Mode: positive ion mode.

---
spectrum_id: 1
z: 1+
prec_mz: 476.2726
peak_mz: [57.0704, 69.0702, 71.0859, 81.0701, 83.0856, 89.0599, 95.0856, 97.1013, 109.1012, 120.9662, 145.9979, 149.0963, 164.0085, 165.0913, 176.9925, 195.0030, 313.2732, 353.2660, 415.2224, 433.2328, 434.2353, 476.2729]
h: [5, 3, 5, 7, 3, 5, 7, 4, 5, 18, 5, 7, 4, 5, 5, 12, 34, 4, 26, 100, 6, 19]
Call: [M+Na]+ of LPE 16:0, C21H44NO7P; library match, given at the level the spectrum supports. Branching and the place of the chain on the backbone are not determined. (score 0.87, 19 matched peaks). Observed at 5.1 min.
Assigned peaks: m/z 57.0704 C4H9+ | m/z 69.0702 C5H9+ | m/z 71.0859 C5H11+ | m/z 81.0701 C6H9+ | m/z 83.0856 C6H11+ | m/z 95.0856 C7H11+ | m/z 97.1013 C7H13+ | m/z 109.1012 C8H13+ | m/z 145.9979 C2H6NNaO3P+ | m/z 164.0085 C2H8NNaO4P+ | m/z 176.9925 C3H7NaO5P+ | m/z 195.0030 C3H9NaO6P+ | m/z 313.2732 C19H37O3+ | m/z 353.2660 C19H38NaO4+ | m/z 415.2224 C19H37NaO6P+ (loss of C2H7NO) | m/z 433.2328 C19H39NaO7P+ (loss of C2H5N) | m/z 476.2729 C21H44NNaO7P+ (precursor)

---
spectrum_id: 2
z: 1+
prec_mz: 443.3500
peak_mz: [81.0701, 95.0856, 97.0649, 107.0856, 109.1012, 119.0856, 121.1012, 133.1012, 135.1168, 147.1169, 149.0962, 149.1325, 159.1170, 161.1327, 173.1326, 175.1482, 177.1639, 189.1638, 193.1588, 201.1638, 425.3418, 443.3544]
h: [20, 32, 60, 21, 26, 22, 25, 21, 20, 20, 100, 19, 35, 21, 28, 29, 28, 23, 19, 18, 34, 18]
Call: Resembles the [M+H]+ spectrum of 22-Hydoxy-2-hopen-1-one (CC(C)(O)C1CCC2(C)C1CCC1(C)C2CCC2C3(C)C(=O)C=CC(C)(C)C3CCC21C, m/z 441.3727); the precursor differs by +O -CH2. 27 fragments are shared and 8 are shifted. So [M+H]+ of C29H46O3. The scaffold is a hypothesis. Observed at 5.4 min.
Assigned peaks: m/z 81.0701 C6H9+ | m/z 95.0856 C7H11+ | m/z 97.0649 C6H9O+ | m/z 107.0856 C8H11+ | m/z 109.1012 C8H13+ | m/z 119.0856 C9H11+ | m/z 133.1012 C10H13+ | m/z 135.1168 C10H15+ | m/z 147.1169 C11H15+ | m/z 149.0962 C10H13O+ | m/z 149.1325 C11H17+ | m/z 159.1170 C12H15+ | m/z 161.1327 C12H17+ | m/z 173.1326 C13H17+ | m/z 175.1482 C13H19+ | m/z 177.1639 C13H21+ | m/z 189.1638 C14H21+ | m/z 193.1588 C13H21O+ | m/z 201.1638 C15H21+ | m/z 425.3418 C29H45O2+ (loss of H2O) | m/z 443.3544 C29H47O3+ (precursor)

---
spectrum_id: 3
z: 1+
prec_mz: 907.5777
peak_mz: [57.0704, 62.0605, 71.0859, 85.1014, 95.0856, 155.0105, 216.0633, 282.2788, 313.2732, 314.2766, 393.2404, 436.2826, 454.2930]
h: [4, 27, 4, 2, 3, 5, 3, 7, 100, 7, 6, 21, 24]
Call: The ion is C42H89N2O14P2+. Confidence 0.99. Observed at 5.1 min.
Assigned peaks: m/z 62.0605 C2H8NO+ | m/z 155.0105 C3H8O5P+ | m/z 282.2788 C18H36NO+ | m/z 313.2732 C19H37O3+

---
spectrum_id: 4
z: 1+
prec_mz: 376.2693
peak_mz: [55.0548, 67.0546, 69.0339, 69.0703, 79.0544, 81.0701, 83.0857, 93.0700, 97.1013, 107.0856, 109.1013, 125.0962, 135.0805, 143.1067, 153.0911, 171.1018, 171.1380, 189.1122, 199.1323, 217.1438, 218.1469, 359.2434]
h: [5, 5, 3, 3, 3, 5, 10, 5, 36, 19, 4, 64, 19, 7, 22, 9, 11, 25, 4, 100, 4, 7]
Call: Likely formula C19H34O6 ([M+NH4]+, ion C19H38NO6+). Confidence 0.97. Observed at 5.2 min.
Assigned peaks: m/z 55.0548 C4H7+ | m/z 67.0546 C5H7+ | m/z 81.0701 C6H9+ | m/z 83.0857 C6H11+ | m/z 93.0700 C7H9+ | m/z 97.1013 C7H13+ | m/z 107.0856 C8H11+ | m/z 109.1013 C8H13+ | m/z 125.0962 C8H13O+ | m/z 135.0805 C9H11O+ | m/z 143.1067 C8H15O2+ | m/z 153.0911 C9H13O2+ | m/z 171.1018 C9H15O3+ | m/z 171.1380 C10H19O2+ | m/z 189.1122 C9H17O4+ | m/z 217.1438 C11H21O4+ | m/z 359.2434 C19H35O6+ (loss of NH3)
Structure candidates for C19H34O6 [M+NH4]+, most likely first: CCOC(=O)CCCCCCCC(=O)OCCCCCCCC(=O)O (in silico): 0.17 | CCOC(=O)CCCCCCCOC(=O)CCCCCCCC(=O)O (in silico): 0.03 | none of these: 0.80

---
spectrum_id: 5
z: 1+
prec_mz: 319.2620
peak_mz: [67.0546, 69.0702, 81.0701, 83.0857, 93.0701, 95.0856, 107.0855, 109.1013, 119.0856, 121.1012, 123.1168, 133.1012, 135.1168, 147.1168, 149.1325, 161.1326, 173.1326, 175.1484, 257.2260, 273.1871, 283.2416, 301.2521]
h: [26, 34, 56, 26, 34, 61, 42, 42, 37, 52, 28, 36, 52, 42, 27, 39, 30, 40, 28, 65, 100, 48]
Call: The ion is C21H35O2+. Confidence 1.00. Observed at 5.1 min.
Assigned peaks: m/z 67.0546 C5H7+ | m/z 69.0702 C5H9+ | m/z 81.0701 C6H9+ | m/z 83.0857 C6H11+ | m/z 93.0701 C7H9+ | m/z 95.0856 C7H11+ | m/z 107.0855 C8H11+ | m/z 109.1013 C8H13+ | m/z 119.0856 C9H11+ | m/z 123.1168 C9H15+ | m/z 133.1012 C10H13+ | m/z 135.1168 C10H15+ | m/z 147.1168 C11H15+ | m/z 149.1325 C11H17+ | m/z 161.1326 C12H17+ | m/z 173.1326 C13H17+ | m/z 175.1484 C13H19+ | m/z 257.2260 C19H29+ (loss of C2H6O2) | m/z 283.2416 C21H31+ (loss of 2 H2O) | m/z 301.2521 C21H33O+ (loss of H2O)

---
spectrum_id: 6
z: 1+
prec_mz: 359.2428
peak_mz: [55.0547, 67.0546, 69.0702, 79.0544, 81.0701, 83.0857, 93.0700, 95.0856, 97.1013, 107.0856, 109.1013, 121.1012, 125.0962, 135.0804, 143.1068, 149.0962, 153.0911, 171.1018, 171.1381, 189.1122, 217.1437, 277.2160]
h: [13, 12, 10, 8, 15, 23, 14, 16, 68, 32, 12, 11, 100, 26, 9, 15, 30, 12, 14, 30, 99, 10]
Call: Likely formula C19H34O6 ([M+H]+, ion C19H35O6+). Confidence 0.94. Observed at 5.2 min.
Assigned peaks: m/z 55.0547 C4H7+ | m/z 67.0546 C5H7+ | m/z 69.0702 C5H9+ | m/z 79.0544 C6H7+ | m/z 81.0701 C6H9+ | m/z 83.0857 C6H11+ | m/z 93.0700 C7H9+ | m/z 95.0856 C7H11+ | m/z 97.1013 C7H13+ | m/z 107.0856 C8H11+ | m/z 109.1013 C8H13+ | m/z 125.0962 C8H13O+ | m/z 135.0804 C9H11O+ | m/z 143.1068 C8H15O2+ | m/z 149.0962 C10H13O+ | m/z 153.0911 C9H13O2+ | m/z 171.1018 C9H15O3+ | m/z 171.1381 C10H19O2+ | m/z 189.1122 C9H17O4+ | m/z 217.1437 C11H21O4+ | m/z 277.2160 C18H29O2+ (loss of CH6O4)
Structure candidates for C19H34O6 [M+H]+, most likely first: CCOC(=O)CCCCCCCC(=O)OCCCCCCCC(=O)O (in silico): 0.15 | CCOC(=O)CCCCCCCOC(=O)CCCCCCCC(=O)O (in silico): 0.04 | none of these: 0.81

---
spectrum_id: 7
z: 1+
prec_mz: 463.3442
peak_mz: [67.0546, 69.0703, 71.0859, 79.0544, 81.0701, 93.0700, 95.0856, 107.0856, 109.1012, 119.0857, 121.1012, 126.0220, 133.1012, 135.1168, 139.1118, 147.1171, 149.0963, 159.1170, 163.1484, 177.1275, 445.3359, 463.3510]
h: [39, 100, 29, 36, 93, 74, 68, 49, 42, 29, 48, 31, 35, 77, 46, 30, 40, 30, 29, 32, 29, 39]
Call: The ion is C28H47O5+. Confidence 0.95. Observed at 5.2 min.
Assigned peaks: m/z 67.0546 C5H7+ | m/z 69.0703 C5H9+ | m/z 71.0859 C5H11+ | m/z 79.0544 C6H7+ | m/z 81.0701 C6H9+ | m/z 93.0700 C7H9+ | m/z 95.0856 C7H11+ | m/z 107.0856 C8H11+ | m/z 109.1012 C8H13+ | m/z 119.0857 C9H11+ | m/z 133.1012 C10H13+ | m/z 135.1168 C10H15+ | m/z 139.1118 C9H15O+ | m/z 147.1171 C11H15+ | m/z 149.0963 C10H13O+ | m/z 159.1170 C12H15+ | m/z 163.1484 C12H19+ | m/z 177.1275 C12H17O+

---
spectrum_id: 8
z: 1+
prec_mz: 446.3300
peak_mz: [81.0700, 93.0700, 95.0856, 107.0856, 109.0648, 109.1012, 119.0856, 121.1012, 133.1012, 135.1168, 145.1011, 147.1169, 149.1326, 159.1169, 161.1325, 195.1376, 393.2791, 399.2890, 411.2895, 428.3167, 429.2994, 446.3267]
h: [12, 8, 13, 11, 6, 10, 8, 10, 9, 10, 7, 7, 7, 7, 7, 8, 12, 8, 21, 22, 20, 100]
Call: The ion is C27H44NO4+. Confidence 1.00. Observed at 5.2 min.
Assigned peaks: m/z 81.0700 C6H9+ | m/z 93.0700 C7H9+ | m/z 95.0856 C7H11+ | m/z 107.0856 C8H11+ | m/z 109.0648 C7H9O+ | m/z 109.1012 C8H13+ | m/z 119.0856 C9H11+ | m/z 133.1012 C10H13+ | m/z 135.1168 C10H15+ | m/z 145.1011 C11H13+ | m/z 147.1169 C11H15+ | m/z 149.1326 C11H17+ | m/z 159.1169 C12H15+ | m/z 161.1325 C12H17+ | m/z 195.1376 C12H19O2+ | m/z 393.2791 C27H37O2+ (loss of 2 H2O + NH3) | m/z 399.2890 C26H39O3+ (loss of CH5NO) | m/z 411.2895 C27H39O3+ (loss of H2O + NH3) | m/z 428.3167 C27H42NO3+ (loss of H2O) | m/z 429.2994 C27H41O4+ (loss of NH3) | m/z 446.3267 C27H44NO4+ (precursor)

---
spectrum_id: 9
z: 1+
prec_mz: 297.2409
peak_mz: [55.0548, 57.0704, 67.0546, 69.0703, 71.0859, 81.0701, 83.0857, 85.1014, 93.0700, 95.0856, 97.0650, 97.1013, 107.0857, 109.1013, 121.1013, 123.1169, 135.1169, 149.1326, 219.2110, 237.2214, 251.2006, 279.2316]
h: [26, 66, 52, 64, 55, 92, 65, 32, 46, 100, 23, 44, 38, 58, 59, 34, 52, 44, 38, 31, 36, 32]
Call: [M+H]+ of FA 18:2;O, C18H32O3; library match, given at the level the spectrum supports. Observed at 5.1 min.
Assigned peaks: m/z 55.0548 C4H7+ | m/z 57.0704 C4H9+ | m/z 67.0546 C5H7+ | m/z 69.0703 C5H9+ | m/z 71.0859 C5H11+ | m/z 81.0701 C6H9+ | m/z 83.0857 C6H11+ | m/z 85.1014 C6H13+ | m/z 93.0700 C7H9+ | m/z 95.0856 C7H11+ | m/z 97.0650 C6H9O+ | m/z 97.1013 C7H13+ | m/z 107.0857 C8H11+ | m/z 109.1013 C8H13+ | m/z 123.1169 C9H15+ | m/z 135.1169 C10H15+ | m/z 149.1326 C11H17+ | m/z 279.2316 C18H31O2+ (loss of H2O)

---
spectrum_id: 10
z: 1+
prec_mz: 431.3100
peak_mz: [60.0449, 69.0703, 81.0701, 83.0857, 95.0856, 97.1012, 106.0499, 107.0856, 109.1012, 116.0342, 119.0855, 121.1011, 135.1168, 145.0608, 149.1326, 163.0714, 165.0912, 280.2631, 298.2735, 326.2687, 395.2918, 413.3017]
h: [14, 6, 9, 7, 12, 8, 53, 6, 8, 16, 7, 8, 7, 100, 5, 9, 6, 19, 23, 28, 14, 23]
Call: Likely formula C22H42N2O6 ([M+H]+, ion C22H43N2O6+). Class: Carboxylic acids and derivatives. Confidence 0.97. Observed at 5.2 min.
Assigned peaks: m/z 60.0449 C2H6NO+ | m/z 69.0703 C5H9+ | m/z 81.0701 C6H9+ | m/z 83.0857 C6H11+ | m/z 95.0856 C7H11+ | m/z 97.1012 C7H13+ | m/z 106.0499 C3H8NO3+ | m/z 107.0856 C8H11+ | m/z 109.1012 C8H13+ | m/z 116.0342 C4H6NO3+ | m/z 119.0855 C9H11+ | m/z 135.1168 C10H15+ | m/z 145.0608 C5H9N2O3+ | m/z 149.1326 C11H17+ | m/z 163.0714 C5H11N2O4+ | m/z 165.0912 C10H13O2+ | m/z 280.2631 C18H34NO+ | m/z 298.2735 C18H36NO2+ | m/z 326.2687 C19H36NO3+ | m/z 395.2918 C22H39N2O4+ (loss of 2 H2O) | m/z 413.3017 C22H41N2O5+ (loss of H2O)
Structure candidates for C22H42N2O6 [M+H]+, most likely first: N-3-hydroxy-13-methyl-hexadecanoyl glycyl-serine, CC(C)CCCCCCCCCCCC(O)CC(=O)NCC(=O)NC(CO)C(=O)O: 0.30 | CCCCCCCCCCCCCCC(O)CC(=O)NCC(=O)NC(CO)C(=O)O (in silico): 0.03 | CCCC(C)CCCCCCCCCC(O)CC(=O)NCC(=O)NC(CO)C(=O)O: 0.03 | none of these: 0.64

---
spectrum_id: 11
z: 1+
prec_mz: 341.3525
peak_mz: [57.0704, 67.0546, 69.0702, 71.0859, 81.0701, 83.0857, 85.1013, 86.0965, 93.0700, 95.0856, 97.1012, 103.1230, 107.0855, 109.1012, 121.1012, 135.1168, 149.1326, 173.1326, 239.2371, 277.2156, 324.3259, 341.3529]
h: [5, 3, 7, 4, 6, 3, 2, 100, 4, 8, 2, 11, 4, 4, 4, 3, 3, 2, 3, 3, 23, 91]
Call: Likely formula C21H44N2O ([M+H]+, ion C21H45N2O+). Confidence 0.95. Observed at 5.2 min.
Assigned peaks: m/z 57.0704 C4H9+ | m/z 69.0702 C5H9+ | m/z 81.0701 C6H9+ | m/z 86.0965 C5H12N+ | m/z 95.0856 C7H11+ | m/z 103.1230 C5H15N2+ | m/z 109.1012 C8H13+ | m/z 324.3259 C21H42NO+ (loss of NH3) | m/z 341.3529 C21H45N2O+ (precursor)
Structure candidates for C21H44N2O [M+H]+, most likely first: N-(5-aminopentyl)hexadecanamide, CCCCCCCCCCCCCCCC(=O)NCCCCCN (in silico): 0.11 | none of these: 0.89

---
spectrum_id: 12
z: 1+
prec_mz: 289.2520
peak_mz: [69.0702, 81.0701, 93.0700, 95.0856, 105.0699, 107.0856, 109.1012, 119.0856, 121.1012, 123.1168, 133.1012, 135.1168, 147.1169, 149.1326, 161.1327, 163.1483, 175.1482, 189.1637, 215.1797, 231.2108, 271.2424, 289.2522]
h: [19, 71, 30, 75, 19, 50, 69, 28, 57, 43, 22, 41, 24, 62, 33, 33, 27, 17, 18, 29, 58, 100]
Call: The ion is C20H33O+. Confidence 1.00. Observed at 5.3 min.
Assigned peaks: m/z 69.0702 C5H9+ | m/z 81.0701 C6H9+ | m/z 93.0700 C7H9+ | m/z 95.0856 C7H11+ | m/z 105.0699 C8H9+ | m/z 107.0856 C8H11+ | m/z 109.1012 C8H13+ | m/z 119.0856 C9H11+ | m/z 123.1168 C9H15+ | m/z 133.1012 C10H13+ | m/z 135.1168 C10H15+ | m/z 147.1169 C11H15+ | m/z 149.1326 C11H17+ | m/z 161.1327 C12H17+ | m/z 163.1483 C12H19+ | m/z 175.1482 C13H19+ | m/z 189.1637 C14H21+ | m/z 215.1797 C16H23+ (loss of C4H10O) | m/z 231.2108 C17H27+ (loss of C3H6O) | m/z 271.2424 C20H31+ (loss of H2O) | m/z 289.2522 C20H33O+ (precursor)

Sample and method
Sample origin: Homo sapiens
MS platform: Q Exactive
Sample: extract: ethanol-water (9:1); clinical group: healthy; method: C18 positive ESI, Q Exactive; material: feces
Title: Amerindians UrbanizationGradient
Repository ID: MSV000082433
